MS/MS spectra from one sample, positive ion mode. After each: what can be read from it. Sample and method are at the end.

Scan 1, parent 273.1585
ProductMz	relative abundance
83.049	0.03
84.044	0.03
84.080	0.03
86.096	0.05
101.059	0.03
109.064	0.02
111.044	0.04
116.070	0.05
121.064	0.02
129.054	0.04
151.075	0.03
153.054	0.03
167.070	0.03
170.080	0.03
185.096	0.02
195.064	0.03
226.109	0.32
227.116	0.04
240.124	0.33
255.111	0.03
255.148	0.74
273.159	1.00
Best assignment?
The ion is C16H21N2O2+. (p = 1.00). tR 3.1 min.
Assigned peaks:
273.159: precursor
255.148: C16H19N2O+
240.124: C15H16N2O+•
227.116: C14H15N2O+
226.109: C14H14N2O+•
116.070: C5H10NO2+
111.044: C6H7O2+
101.059: C5H9O2+
86.096: C5H12N+
84.080: C5H10N+

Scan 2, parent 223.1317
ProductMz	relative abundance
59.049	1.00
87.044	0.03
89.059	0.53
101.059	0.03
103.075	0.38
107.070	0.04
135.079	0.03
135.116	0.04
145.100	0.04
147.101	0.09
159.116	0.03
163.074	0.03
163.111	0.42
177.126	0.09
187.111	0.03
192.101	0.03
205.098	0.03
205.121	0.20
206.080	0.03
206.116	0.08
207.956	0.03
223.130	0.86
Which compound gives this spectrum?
Not annotated. tR 3.1 min.

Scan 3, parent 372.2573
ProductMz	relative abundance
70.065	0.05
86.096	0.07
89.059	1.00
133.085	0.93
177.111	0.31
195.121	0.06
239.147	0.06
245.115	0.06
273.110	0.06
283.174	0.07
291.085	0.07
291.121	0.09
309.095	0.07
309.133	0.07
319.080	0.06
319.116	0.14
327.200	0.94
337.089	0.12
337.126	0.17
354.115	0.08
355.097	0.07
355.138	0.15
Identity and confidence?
Likely formula C16H34O8 ([M+NH4]+, ion C16H38NO8+). Likely class: Organooxygen compounds. (p = 0.94). tR 3.1 min.
Structure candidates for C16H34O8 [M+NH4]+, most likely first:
CCOCCOCCOCCOCCOCCOCCOCCO: 20%
not listed: 80%
Assigned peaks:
327.200: C14H31O8+
283.174: C12H27O7+
239.147: C10H23O6+
195.121: C8H19O5+
177.111: C8H17O4+
133.085: C6H13O3+
89.059: C4H9O2+

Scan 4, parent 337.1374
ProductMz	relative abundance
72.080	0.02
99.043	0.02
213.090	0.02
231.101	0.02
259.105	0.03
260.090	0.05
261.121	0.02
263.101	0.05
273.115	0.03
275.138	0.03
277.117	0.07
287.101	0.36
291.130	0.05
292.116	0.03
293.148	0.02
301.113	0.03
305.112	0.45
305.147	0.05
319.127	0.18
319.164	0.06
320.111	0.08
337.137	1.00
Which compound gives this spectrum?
The ion is C16H21N2O6+. (p = 0.95). tR 3.1 min.
Assigned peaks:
337.137: precursor
320.111: C16H18NO6+
319.127: C16H19N2O5+
305.112: C15H17N2O5+
293.148: C15H21N2O4+
292.116: C15H18NO5+
287.101: C15H15N2O4+
277.117: C14H17N2O4+
275.138: C15H19N2O3+
263.101: C13H15N2O4+
261.121: C14H17N2O3+
260.090: C14H14NO4+
231.101: C14H15O3+
213.090: C14H13O2+
99.043: C5H7O2+
72.080: C4H10N+

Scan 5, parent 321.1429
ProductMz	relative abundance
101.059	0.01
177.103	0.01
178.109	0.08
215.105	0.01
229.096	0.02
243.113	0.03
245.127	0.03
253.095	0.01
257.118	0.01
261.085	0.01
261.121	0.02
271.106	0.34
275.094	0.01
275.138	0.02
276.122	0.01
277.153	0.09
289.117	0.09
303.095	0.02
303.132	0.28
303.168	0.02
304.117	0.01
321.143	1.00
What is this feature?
Likely formula C16H20N2O5 ([M+H]+, ion C16H21N2O5+). (p = 0.80). tR 3.2 min.
Assigned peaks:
321.143: precursor
303.132: C16H19N2O4+
289.117: C15H17N2O4+
277.153: C15H21N2O3+
275.138: C15H19N2O3+
271.106: C15H15N2O3+
261.121: C14H17N2O3+
245.127: C14H17N2O2+
229.096: C13H13N2O2+
178.109: C10H14N2O+•

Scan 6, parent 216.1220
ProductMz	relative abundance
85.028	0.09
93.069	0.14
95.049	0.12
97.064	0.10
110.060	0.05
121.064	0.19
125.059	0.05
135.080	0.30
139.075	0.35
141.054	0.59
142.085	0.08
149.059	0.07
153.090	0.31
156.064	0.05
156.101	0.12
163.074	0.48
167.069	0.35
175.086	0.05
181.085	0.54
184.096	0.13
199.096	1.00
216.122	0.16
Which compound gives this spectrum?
The ion is C10H18NO4+. (p = 1.00). tR 3.2 min.
Assigned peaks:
216.122: precursor
199.096: C10H15O4+
184.096: C9H14NO3+
181.085: C10H13O3+
167.069: C9H11O3+
163.074: C10H11O2+
156.101: C8H14NO2+
156.064: C7H10NO3+
153.090: C9H13O2+
149.059: C9H9O2+
141.054: C7H9O3+
139.075: C8H11O2+
135.080: C9H11O+
125.059: C7H9O2+
121.064: C8H9O+
97.064: C6H9O+
95.049: C6H7O+
93.069: C7H9+
85.028: C4H5O2+

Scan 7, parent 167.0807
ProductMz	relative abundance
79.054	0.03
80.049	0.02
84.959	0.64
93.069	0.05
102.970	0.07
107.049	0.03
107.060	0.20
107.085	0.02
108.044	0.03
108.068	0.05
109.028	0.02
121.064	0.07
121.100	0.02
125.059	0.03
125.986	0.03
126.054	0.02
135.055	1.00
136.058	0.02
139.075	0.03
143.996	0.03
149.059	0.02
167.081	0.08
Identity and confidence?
Likely formula C8H10N2O2 ([M+H]+, ion C8H11N2O2+). (p = 0.96). tR 3.2 min.
Assigned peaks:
167.081: precursor
135.055: C7H7N2O+
107.060: C6H7N2+
93.069: C7H9+

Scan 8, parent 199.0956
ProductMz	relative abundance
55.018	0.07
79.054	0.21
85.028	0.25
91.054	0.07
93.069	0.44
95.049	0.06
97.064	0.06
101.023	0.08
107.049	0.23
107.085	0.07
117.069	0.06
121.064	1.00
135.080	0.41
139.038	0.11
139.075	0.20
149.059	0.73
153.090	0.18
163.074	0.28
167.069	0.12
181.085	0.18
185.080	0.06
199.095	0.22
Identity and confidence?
The ion is C10H15O4+. (p = 1.00) Co-elutes with scan 6, which gives this ion as a fragment: possibly formed in the source. tR 3.2 min.
Assigned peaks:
199.095: precursor
185.080: C9H13O4+
181.085: C10H13O3+
167.069: C9H11O3+
163.074: C10H11O2+
153.090: C9H13O2+
149.059: C9H9O2+
139.075: C8H11O2+
139.038: C7H7O3+
135.080: C9H11O+
121.064: C8H9O+
117.069: C9H9+
107.085: C8H11+
107.049: C7H7O+
101.023: C4H5O3+
97.064: C6H9O+
95.049: C6H7O+
93.069: C7H9+
91.054: C7H7+
85.028: C4H5O2+
79.054: C6H7+
55.018: C3H3O+

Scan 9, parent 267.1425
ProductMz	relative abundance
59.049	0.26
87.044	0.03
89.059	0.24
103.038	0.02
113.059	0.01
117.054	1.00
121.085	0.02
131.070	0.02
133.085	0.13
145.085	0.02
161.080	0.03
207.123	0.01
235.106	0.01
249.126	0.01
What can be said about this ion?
The ion is C11H23O7+. Likely class: Carboxylic acids and derivatives. (p = 1.00). tR 3.2 min.
Assigned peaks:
133.085: C6H13O3+
117.054: C5H9O3+
89.059: C4H9O2+
59.049: C3H7O+

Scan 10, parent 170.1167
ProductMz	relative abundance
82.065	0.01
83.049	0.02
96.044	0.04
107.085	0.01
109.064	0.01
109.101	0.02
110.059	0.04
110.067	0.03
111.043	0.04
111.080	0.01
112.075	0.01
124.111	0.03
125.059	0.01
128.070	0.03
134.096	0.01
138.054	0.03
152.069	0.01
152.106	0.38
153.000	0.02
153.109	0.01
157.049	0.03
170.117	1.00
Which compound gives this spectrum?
The ion is C9H16NO2+. (p = 1.00). tR 3.2 min.
Assigned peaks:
170.117: precursor
152.106: C9H14NO+
128.070: C6H10NO2+
124.111: C8H14N+
111.043: C6H7O2+
110.059: C6H8NO+
109.101: C8H13+
96.044: C5H6NO+
83.049: C5H7O+

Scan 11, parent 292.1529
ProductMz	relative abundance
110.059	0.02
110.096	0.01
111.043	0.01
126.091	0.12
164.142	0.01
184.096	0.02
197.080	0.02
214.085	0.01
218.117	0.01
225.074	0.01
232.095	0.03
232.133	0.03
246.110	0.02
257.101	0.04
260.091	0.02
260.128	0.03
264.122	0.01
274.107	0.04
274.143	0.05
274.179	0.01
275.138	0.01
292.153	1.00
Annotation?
The ion is C16H22NO4+. (p = 0.98). tR 3.2 min.
Assigned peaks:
292.153: precursor
274.143: C16H20NO3+
264.122: C14H18NO4+
260.128: C15H18NO3+
246.110: C14H16NO3+
232.095: C13H14NO3+
218.117: C13H16NO2+
214.085: C13H12NO2+
197.080: C10H13O4+
184.096: C9H14NO3+
164.142: C11H18N+
126.091: C7H12NO+
111.043: C6H7O2+
110.096: C7H12N+
110.059: C6H8NO+

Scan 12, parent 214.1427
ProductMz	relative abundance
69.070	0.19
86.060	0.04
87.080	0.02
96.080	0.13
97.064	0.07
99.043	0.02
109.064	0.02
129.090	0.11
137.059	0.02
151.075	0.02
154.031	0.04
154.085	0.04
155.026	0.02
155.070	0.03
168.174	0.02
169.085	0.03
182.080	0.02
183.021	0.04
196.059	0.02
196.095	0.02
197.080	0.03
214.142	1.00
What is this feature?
The ion is C11H20NO3+. (p = 0.99). tR 3.2 min.
Assigned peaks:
214.142: precursor
169.085: C9H13O3+
155.070: C8H11O3+
154.085: C8H12NO2+
151.075: C9H11O2+
137.059: C8H9O2+
129.090: C7H13O2+
109.064: C7H9O+
99.043: C5H7O2+
97.064: C6H9O+
96.080: C6H10N+
87.080: C5H11O+
86.060: C4H8NO+
69.070: C5H9+

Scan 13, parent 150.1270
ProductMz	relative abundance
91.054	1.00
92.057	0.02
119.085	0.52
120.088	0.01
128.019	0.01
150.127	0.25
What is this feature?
The ion is C10H16N+. (p = 1.00). tR 3.2 min.
Assigned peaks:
150.127: precursor
119.085: C9H11+
91.054: C7H7+

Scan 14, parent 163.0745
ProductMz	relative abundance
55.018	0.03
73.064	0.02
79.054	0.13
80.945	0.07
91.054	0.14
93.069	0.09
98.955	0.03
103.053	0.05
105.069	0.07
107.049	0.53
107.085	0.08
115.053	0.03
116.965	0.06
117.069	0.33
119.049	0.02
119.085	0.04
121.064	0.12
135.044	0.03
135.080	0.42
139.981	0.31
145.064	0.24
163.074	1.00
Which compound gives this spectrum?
The ion is C10H11O2+. (p = 1.00) Possibly an in-source product of scan 8. tR 3.2 min.
Assigned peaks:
163.074: precursor
145.064: C10H9O+
135.080: C9H11O+
135.044: C8H7O2+
121.064: C8H9O+
119.085: C9H11+
119.049: C8H7O+
117.069: C9H9+
115.053: C9H7+
107.085: C8H11+
107.049: C7H7O+
105.069: C8H9+
103.053: C8H7+
93.069: C7H9+
91.054: C7H7+
79.054: C6H7+
55.018: C3H3O+

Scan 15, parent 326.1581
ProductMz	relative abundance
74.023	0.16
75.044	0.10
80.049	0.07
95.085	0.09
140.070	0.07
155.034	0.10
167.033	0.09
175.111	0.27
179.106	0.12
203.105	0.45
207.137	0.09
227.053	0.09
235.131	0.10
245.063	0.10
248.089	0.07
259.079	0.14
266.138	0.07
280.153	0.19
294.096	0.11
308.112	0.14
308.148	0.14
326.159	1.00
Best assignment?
Likely formula C16H23NO6 ([M+H]+, ion C16H24NO6+). Likely class: Carboxylic acids and derivatives. (p = 0.92). tR 3.2 min.
Assigned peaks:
326.159: precursor
308.148: C16H22NO5+
280.153: C15H22NO4+
266.138: C14H20NO4+
235.131: C14H19O3+
227.053: C10H11O6+
207.137: C13H19O2+
203.105: C13H15O2+
179.106: C11H15O2+
175.111: C12H15O+
167.033: C8H7O4+
155.034: C7H7O4+
140.070: C7H10NO2+
95.085: C7H11+
80.049: C5H6N+
75.044: C3H7O2+
74.023: C2H4NO2+

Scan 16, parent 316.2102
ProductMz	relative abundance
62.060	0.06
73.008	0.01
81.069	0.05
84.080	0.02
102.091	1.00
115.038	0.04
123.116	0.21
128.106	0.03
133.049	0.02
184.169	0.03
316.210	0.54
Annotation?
Likely formula C16H29NO5 ([M+H]+, ion C16H30NO5+). Likely class: Fatty Acyls. (p = 0.91). tR 3.3 min.
Structure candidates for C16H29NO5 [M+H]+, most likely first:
COC(=O)CCC(=O)OCCN1C(C)(C)CC(O)CC1(C)C: 11%
CC1(C)CC(OC(=O)CCCC(=O)O)CC(C)(C)N1CCO (in silico): 3%
COC(=O)CCC(=O)OC1CC(C)(C)N(CCO)C(C)(C)C1 (in silico): 3%
not listed: 83%
Assigned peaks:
316.210: precursor
123.116: C9H15+
115.038: C5H7O3+
102.091: C5H12NO+
81.069: C6H9+
62.060: C2H8NO+

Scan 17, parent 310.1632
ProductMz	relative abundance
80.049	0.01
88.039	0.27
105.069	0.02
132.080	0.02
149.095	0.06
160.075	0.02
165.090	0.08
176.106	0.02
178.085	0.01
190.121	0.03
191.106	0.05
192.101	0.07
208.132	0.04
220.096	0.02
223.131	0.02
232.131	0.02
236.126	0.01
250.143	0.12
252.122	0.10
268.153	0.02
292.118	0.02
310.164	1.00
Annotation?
The ion is C16H24NO5+. (p = 1.00). tR 3.3 min.
Assigned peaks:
310.164: precursor
268.153: C14H22NO4+
252.122: C13H18NO4+
250.143: C14H20NO3+
236.126: C13H18NO3+
232.131: C14H18NO2+
223.131: C13H19O3+
220.096: C12H14NO3+
208.132: C12H18NO2+
192.101: C11H14NO2+
191.106: C12H15O2+
190.121: C12H16NO+
178.085: C10H12NO2+
176.106: C11H14NO+
165.090: C10H13O2+
160.075: C10H10NO+
149.095: C10H13O+
132.080: C9H10N+
105.069: C8H9+
88.039: C3H6NO2+
80.049: C5H6N+

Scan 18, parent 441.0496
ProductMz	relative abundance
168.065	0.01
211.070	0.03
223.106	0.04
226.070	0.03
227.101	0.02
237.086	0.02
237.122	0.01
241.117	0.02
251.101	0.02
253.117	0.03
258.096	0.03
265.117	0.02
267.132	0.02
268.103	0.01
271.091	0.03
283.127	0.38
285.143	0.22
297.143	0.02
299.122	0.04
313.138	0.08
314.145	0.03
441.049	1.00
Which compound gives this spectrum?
No confident match or formula. tR 3.3 min.

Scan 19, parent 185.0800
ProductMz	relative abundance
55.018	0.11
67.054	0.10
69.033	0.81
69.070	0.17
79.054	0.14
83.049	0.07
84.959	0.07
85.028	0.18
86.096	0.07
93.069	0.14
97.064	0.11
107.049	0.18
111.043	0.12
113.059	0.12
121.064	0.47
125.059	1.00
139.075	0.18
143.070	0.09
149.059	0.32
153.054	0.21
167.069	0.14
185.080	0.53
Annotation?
Likely formula C9H12O4 ([M+H]+, ion C9H13O4+). (p = 0.84). tR 3.3 min.
Assigned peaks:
185.080: precursor
167.069: C9H11O3+
153.054: C8H9O3+
149.059: C9H9O2+
143.070: C7H11O3+
139.075: C8H11O2+
125.059: C7H9O2+
121.064: C8H9O+
113.059: C6H9O2+
111.043: C6H7O2+
107.049: C7H7O+
97.064: C6H9O+
93.069: C7H9+
85.028: C4H5O2+
83.049: C5H7O+
79.054: C6H7+
69.070: C5H9+
69.033: C4H5O+
67.054: C5H7+
55.018: C3H3O+

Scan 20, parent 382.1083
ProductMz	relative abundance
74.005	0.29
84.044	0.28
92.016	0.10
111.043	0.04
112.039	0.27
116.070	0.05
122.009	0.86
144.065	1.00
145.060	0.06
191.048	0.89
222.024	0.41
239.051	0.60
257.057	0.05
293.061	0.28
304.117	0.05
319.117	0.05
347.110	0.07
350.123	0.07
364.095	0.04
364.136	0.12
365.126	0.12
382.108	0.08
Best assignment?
Likely formula C13H23N3O6S2 ([M+H]+, ion C13H24N3O6S2+). Likely class: Carboxylic acids and derivatives. (p = 0.95). tR 3.3 min.
Assigned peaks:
382.108: precursor
293.061: C10H17N2O4S2+
257.057: C10H13N2O4S+
239.051: C7H15N2O3S2+
222.024: C7H12NO3S2+
191.048: C6H11N2O3S+
145.060: C5H9N2O3+
144.065: C6H10NO3+
116.070: C5H10NO2+
112.039: C5H6NO2+
111.043: C6H7O2+
92.016: C2H6NOS+
84.044: C4H6NO+
74.005: C2H4NS+

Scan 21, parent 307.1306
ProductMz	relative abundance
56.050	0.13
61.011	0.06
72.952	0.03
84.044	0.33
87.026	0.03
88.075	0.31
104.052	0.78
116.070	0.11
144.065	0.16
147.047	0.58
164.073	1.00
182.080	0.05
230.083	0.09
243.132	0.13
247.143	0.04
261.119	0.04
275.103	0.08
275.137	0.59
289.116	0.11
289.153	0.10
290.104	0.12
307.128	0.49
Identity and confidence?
Likely formula C12H22N2O5S ([M+H]+, ion C12H23N2O5S+). Likely class: Carboxylic acids and derivatives. (p = 0.97). tR 3.3 min.
Structure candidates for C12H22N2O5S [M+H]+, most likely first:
COC(=O)C(N)CCC(=O)NC(CCSC)C(=O)OC (in silico): 21%
not listed: 79%
Assigned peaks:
307.128: precursor
290.104: C12H20NO5S+
243.132: C11H19N2O4+
230.083: C10H16NO3S+
182.080: C9H12NO3+
164.073: C6H14NO2S+
147.047: C6H11O2S+
144.065: C6H10NO3+
116.070: C5H10NO2+
104.052: C4H10NS+
88.075: C4H10NO+
84.044: C4H6NO+
61.011: C2H5S+
56.050: C3H6N+

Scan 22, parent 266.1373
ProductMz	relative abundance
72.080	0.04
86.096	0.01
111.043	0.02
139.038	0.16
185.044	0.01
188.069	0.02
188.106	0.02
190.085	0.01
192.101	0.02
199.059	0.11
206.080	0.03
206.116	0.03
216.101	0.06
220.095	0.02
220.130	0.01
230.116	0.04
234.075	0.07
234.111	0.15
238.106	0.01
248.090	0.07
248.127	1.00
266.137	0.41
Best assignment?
The ion is C14H20NO4+. (p = 1.00). tR 3.3 min.
Assigned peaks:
266.137: precursor
248.127: C14H18NO3+
234.111: C13H16NO3+
216.101: C13H14NO2+
139.038: C7H7O3+
72.080: C4H10N+

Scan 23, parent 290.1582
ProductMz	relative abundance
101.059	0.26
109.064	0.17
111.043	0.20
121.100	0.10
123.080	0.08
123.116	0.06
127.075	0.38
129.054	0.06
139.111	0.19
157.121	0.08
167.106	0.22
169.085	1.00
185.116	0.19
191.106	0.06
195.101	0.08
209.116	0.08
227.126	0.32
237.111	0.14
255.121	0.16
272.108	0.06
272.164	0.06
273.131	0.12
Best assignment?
The ion is C13H24NO6+. (p = 0.99). tR 3.3 min.
Assigned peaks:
255.121: C13H19O5+
237.111: C13H17O4+
227.126: C12H19O4+
209.116: C12H17O3+
195.101: C11H15O3+
191.106: C12H15O2+
185.116: C10H17O3+
169.085: C9H13O3+
167.106: C10H15O2+
157.121: C9H17O2+
139.111: C9H15O+
129.054: C6H9O3+
127.075: C7H11O2+
123.116: C9H15+
123.080: C8H11O+
121.100: C9H13+
111.043: C6H7O2+
109.064: C7H9O+
101.059: C5H9O2+

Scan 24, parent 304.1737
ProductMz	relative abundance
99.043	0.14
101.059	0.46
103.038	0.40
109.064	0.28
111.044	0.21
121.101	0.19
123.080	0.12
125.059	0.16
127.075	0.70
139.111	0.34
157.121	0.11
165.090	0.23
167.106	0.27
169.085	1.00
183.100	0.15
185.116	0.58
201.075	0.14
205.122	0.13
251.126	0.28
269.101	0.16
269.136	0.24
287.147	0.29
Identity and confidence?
Likely formula C14H22O6 ([M+NH4]+, ion C14H26NO6+). (p = 0.99). tR 3.3 min.
Assigned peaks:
287.147: C14H23O6+
269.136: C14H21O5+
251.126: C14H19O4+
205.122: C13H17O2+
201.075: C9H13O5+
185.116: C10H17O3+
183.100: C10H15O3+
169.085: C9H13O3+
167.106: C10H15O2+
165.090: C10H13O2+
157.121: C9H17O2+
139.111: C9H15O+
127.075: C7H11O2+
125.059: C7H9O2+
123.080: C8H11O+
121.101: C9H13+
111.044: C6H7O2+
109.064: C7H9O+
103.038: C4H7O3+
101.059: C5H9O2+
99.043: C5H7O2+

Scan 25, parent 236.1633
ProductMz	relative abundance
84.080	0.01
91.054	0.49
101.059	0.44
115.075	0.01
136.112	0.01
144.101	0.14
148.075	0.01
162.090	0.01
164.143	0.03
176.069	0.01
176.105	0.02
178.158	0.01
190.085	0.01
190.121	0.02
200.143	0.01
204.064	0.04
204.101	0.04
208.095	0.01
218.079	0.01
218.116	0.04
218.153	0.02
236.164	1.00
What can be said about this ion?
The ion is C14H22NO2+. (p = 0.99). tR 3.3 min.
Structure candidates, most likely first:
benzyl-(4-methoxy-4-oxobutyl)-dimethylazanium, COC(=O)CCC[N+](C)(C)Cc1ccccc1 as [M]+: 24%
5-(1-phenylpropan-2-ylamino)pentanoic acid, CC(Cc1ccccc1)NCCCCC(=O)O as [M+H]+: 5%
not listed: 71%
Assigned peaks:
236.164: precursor
218.153: C14H20NO+
176.105: C11H14NO+
164.143: C11H18N+
144.101: C7H14NO2+
101.059: C5H9O2+
91.054: C7H7+

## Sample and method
Listed for the study as a whole: environmental samples, Synechococcus
Instrument: Q Exactive Plus
Study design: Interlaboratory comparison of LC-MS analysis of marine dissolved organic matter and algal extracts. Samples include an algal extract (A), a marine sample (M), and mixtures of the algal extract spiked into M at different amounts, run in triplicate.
Preparation in this study: Solid-phase extraction (PPL) of marine DOM; reversed-phase LC-MS/MS, positive mode, Q Exactive Plus.
Material: marine dissolved organic matter mixed with algal extract
Method: positive mode MS2, Q Exactive Plus
Data set: DOM Inter-Laboratory-LCMS-2021-Lab030
Repository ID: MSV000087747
